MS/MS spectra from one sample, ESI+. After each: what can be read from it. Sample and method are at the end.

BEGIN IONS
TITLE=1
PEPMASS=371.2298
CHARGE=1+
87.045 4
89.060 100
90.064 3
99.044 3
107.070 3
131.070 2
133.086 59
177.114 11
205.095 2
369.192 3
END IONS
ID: C16H34O9, seen as [M+H]+; assigned to Octaethylene glycol, OCCOCCOCCOCCOCCOCCOCCOCCO. Class: Organooxygen compounds. (p = 0.91). tR 170 s.
Ranked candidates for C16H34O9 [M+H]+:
- 91% Octaethylene glycol, OCCOCCOCCOCCOCCOCCOCCOCCO
- 9% something else

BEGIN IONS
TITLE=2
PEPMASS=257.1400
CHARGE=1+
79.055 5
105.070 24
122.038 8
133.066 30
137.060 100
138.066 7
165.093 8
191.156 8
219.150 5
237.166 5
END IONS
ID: C13H21O5+; most likely C13H20O5 as [M+H]+. No structure assigned. (p = 0.96). tR 156 s.
Ranked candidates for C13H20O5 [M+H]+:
- 50% 2-[4-(3-Hydroxypropyl)-2-methoxyphenoxy]-1,3-propanediol, COc1cc(CCCO)ccc1OC(CO)CO
- 50% something else

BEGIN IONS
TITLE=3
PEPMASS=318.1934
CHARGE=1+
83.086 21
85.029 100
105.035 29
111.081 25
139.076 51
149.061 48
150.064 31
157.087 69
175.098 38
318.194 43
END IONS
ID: acylcarnitine; CAR 8:1;O2; C15H27NO6; [M+H]+. tR 155 s.

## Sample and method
Source: Homo sapiens
Instrument: maXis
Preparation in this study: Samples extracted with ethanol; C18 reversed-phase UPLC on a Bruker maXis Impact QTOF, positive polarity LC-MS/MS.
Material: feces
Clinical group: healthy late preterm infant
Method: C18 RP-UPLC maXis Impact positive mode
